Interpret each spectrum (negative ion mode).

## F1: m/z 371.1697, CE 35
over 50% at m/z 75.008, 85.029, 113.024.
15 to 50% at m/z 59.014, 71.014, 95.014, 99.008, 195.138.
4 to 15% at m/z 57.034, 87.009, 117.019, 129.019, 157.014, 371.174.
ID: Ion formula C18H27O8-; adduct and structure open. Class: Organooxygen compounds. Estimated probability 1.00. Observed at 7.9 min.
Peak assignments: 57.034 C3H5O-; 59.014 C2H3O2-; 71.014 C3H3O2-; 75.008 C2H3O3-; 85.029 C4H5O2-; 87.009 C3H3O3-; 95.014 C5H3O2-; 99.008 C4H3O3-; 113.024 C5H5O3-; 117.019 C4H5O4-; 129.019 C5H5O4-; 157.014 C6H5O5-; 195.138 C12H19O2- loss of C6H8O6

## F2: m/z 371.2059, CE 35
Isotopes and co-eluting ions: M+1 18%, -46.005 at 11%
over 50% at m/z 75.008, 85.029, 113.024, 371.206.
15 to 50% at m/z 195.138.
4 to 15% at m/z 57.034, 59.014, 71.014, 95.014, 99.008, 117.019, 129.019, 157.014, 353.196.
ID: Ion formula C19H31O7-; adduct and structure open. Estimated probability 1.00. Observed at 7.9 min.
Peak assignments: 57.034 C3H5O-; 59.014 C2H3O2-; 71.014 C3H3O2-; 75.008 C2H3O3-; 85.029 C4H5O2-; 95.014 C5H3O2-; 99.008 C4H3O3-; 113.024 C5H5O3-; 117.019 C4H5O4-; 129.019 C5H5O4-; 157.014 C6H5O5-; 195.138 C12H19O2- loss of C7H12O5; 353.196 C19H29O6- loss of H2O; 371.206 precursor

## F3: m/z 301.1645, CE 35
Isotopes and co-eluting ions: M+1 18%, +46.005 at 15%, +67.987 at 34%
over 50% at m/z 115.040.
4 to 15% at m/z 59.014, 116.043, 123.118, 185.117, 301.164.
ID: C15H25O6-; most likely C15H26O6 as [M-H]-. No structure assigned. Estimated probability 0.94. Observed at 7.7 min.
Peak assignments: 59.014 C2H3O2-; 115.040 C5H7O3- loss of C10H18O3; 123.118 C9H15- loss of C6H10O6; 185.117 C10H17O3- loss of C5H8O3; 301.164 precursor

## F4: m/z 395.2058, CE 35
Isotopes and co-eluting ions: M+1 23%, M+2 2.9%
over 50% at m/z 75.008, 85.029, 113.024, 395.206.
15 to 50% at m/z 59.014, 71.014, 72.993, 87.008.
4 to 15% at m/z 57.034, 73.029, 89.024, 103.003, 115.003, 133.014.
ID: C21H31O7-; most likely C21H32O7 as [M-H]-. No structure assigned. Estimated probability 0.96. Observed at 7.9 min.
Peak assignments: 57.034 C3H5O-; 59.014 C2H3O2-; 71.014 C3H3O2-; 72.993 C2HO3-; 73.029 C3H5O2-; 75.008 C2H3O3-; 85.029 C4H5O2-; 87.008 C3H3O3-; 89.024 C3H5O3-; 103.003 C3H3O4-; 113.024 C5H5O3-; 115.003 C4H3O4-; 133.014 C4H5O5-; 395.206 precursor

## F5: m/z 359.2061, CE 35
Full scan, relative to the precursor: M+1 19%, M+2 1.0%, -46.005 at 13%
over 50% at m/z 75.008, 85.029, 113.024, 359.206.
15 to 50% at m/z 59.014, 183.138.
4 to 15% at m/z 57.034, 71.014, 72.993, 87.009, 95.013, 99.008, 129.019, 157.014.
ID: Ion formula C18H31O7-; adduct and structure open. Estimated probability 1.00. Observed at 7.9 min.
Peak assignments: 57.034 C3H5O-; 59.014 C2H3O2-; 71.014 C3H3O2-; 72.993 C2HO3-; 75.008 C2H3O3-; 85.029 C4H5O2-; 87.009 C3H3O3-; 95.013 C5H3O2-; 99.008 C4H3O3-; 113.024 C5H5O3-; 129.019 C5H5O4-; 157.014 C6H5O5-; 183.138 C11H19O2- loss of C7H12O5; 359.206 precursor

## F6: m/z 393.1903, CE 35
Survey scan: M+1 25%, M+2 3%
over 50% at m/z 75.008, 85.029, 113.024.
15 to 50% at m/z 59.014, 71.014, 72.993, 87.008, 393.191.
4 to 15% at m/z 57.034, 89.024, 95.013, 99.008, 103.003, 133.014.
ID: C21H29O7-; most likely C21H30O7 as [M-H]-. No structure assigned. Estimated probability 0.99. Observed at 7.7 min.
Peak assignments: 57.034 C3H5O-; 59.014 C2H3O2-; 71.014 C3H3O2-; 72.993 C2HO3-; 75.008 C2H3O3-; 85.029 C4H5O2-; 87.008 C3H3O3-; 89.024 C3H5O3-; 95.013 C5H3O2-; 99.008 C4H3O3-; 103.003 C3H3O4-; 113.024 C5H5O3-; 133.014 C4H5O5-; 393.191 precursor

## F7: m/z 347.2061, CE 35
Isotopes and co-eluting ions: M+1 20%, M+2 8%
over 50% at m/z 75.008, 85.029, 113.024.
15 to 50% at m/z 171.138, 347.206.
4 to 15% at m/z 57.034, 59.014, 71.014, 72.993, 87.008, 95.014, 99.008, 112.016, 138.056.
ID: Ion formula C17H31O7-; adduct and structure open. Estimated probability 1.00. Observed at 7.9 min.
Peak assignments: 57.034 C3H5O-; 59.014 C2H3O2-; 71.014 C3H3O2-; 72.993 C2HO3-; 75.008 C2H3O3-; 85.029 C4H5O2-; 87.008 C3H3O3-; 95.014 C5H3O2-; 99.008 C4H3O3-; 113.024 C5H5O3-; 171.138 C10H19O2- loss of C7H12O5; 347.206 precursor

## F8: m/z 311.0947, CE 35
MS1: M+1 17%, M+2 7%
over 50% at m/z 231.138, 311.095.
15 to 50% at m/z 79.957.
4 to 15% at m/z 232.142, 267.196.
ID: C15H19O5S-; most likely C15H20O5S as [M-H]-. No structure assigned. Estimated probability 0.98. Observed at 7.9 min.
Peak assignments: 231.138 C15H19O2- loss of SO3; 311.095 precursor

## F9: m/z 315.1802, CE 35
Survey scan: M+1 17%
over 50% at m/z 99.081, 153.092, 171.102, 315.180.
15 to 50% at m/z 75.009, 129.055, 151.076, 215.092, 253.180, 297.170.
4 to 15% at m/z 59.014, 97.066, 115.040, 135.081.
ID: C16H27O6-; most likely C16H28O6 as [M-H]-. No structure assigned. Estimated probability 0.99. Observed at 7.8 min.
Peak assignments: 59.014 C2H3O2-; 75.009 C2H3O3-; 97.066 C6H9O-; 99.081 C6H11O-; 115.040 C5H7O3-; 129.055 C6H9O3- loss of C10H18O3; 135.081 C9H11O- loss of C7H16O5; 151.076 C9H11O2- loss of C7H16O4; 153.092 C9H13O2- loss of C7H14O4; 171.102 C9H15O3- loss of C7H12O3; 215.092 C10H15O5- loss of C6H12O; 253.180 C15H25O3- loss of CH2O3; 297.170 C16H25O5- loss of H2O; 315.180 precursor

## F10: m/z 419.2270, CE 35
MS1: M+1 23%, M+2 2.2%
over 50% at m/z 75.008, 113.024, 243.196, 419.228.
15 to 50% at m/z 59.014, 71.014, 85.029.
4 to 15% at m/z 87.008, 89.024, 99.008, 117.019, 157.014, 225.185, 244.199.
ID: C20H35O9-; most likely C20H36O9 as [M-H]-. No structure assigned. Estimated probability 1.00. Observed at 7.7 min.
Peak assignments: 59.014 C2H3O2-; 71.014 C3H3O2-; 75.008 C2H3O3-; 85.029 C4H5O2-; 87.008 C3H3O3-; 89.024 C3H5O3-; 99.008 C4H3O3-; 113.024 C5H5O3-; 117.019 C4H5O4-; 157.014 C6H5O5-; 225.185 C14H25O2- loss of C6H10O7; 243.196 C14H27O3- loss of C6H8O6; 419.228 precursor

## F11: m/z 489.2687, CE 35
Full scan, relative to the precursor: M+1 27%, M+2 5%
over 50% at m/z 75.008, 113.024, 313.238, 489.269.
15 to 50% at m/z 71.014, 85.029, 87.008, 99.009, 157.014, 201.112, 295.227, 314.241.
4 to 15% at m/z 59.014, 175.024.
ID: C24H41O10-; most likely C24H42O10 as [M-H]-. No structure assigned. Estimated probability 1.00. Observed at 7.8 min.
Structure candidates for C24H42O10 [M-H]-, most likely first: 9-Hydroxy-10-O-glucuronoside-12Z-octadecenoate, CCCCCC=CCC(OC1OC(C(=O)O)C(O)C(O)C1O)C(O)CCCCCCCC(=O)O: 0.11; 12-Hydroxy-13-O-glucuronoside-octadec-9Z-enoate, CCCCCC(O)C(CC=CCCCCCCCC(=O)O)OC1OC(C(=O)O)C(O)C(O)C1O: 0.08; 10-Hydroxy-octadec-12Z-enoate-9-glucuronide, CCCCCC=CCC(O)C(CCCCCCCC(=O)O)OC1OC(C(=O)O)C(O)C(O)C1O: 0.07; 12-O-Glucuronoside-13-hydroxyoctadec-9Z-enoate, CCCCCC(OC1OC(C(=O)O)C(O)C(O)C1O)C(O)CC=CCCCCCCCC(=O)O: 0.03; other: 0.71
Peak assignments: 59.014 C2H3O2-; 71.014 C3H3O2-; 75.008 C2H3O3-; 85.029 C4H5O2-; 87.008 C3H3O3-; 99.009 C4H3O3-; 113.024 C5H5O3-; 157.014 C6H5O5-; 175.024 C6H7O6-; 201.112 C10H17O4-; 295.227 C18H31O3- loss of C6H10O7; 313.238 C18H33O4- loss of C6H8O6; 489.269 precursor

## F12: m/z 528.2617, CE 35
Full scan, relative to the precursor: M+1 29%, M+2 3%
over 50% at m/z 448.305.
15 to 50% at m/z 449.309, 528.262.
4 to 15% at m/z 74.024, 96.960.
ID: C26H42NO8S-; most likely C26H43NO8S as [M-H]-. No structure assigned. Estimated probability 0.99. Observed at 7.8 min.
Structure candidates for C26H43NO8S [M-H]-, most likely first: CC(CCC(=O)NCC(=O)O)C1CCC2C3C(O)CC4CC(OS(=O)(=O)O)CCC4(C)C3CCC12C: 0.17; other: 0.83
Peak assignments: 74.024 C2H4NO2-; 96.960 HO4S-; 448.305 C26H42NO5- loss of SO3; 528.262 precursor

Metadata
Mass spectrometer: Thermo Orbitrap Exploris 480
Sample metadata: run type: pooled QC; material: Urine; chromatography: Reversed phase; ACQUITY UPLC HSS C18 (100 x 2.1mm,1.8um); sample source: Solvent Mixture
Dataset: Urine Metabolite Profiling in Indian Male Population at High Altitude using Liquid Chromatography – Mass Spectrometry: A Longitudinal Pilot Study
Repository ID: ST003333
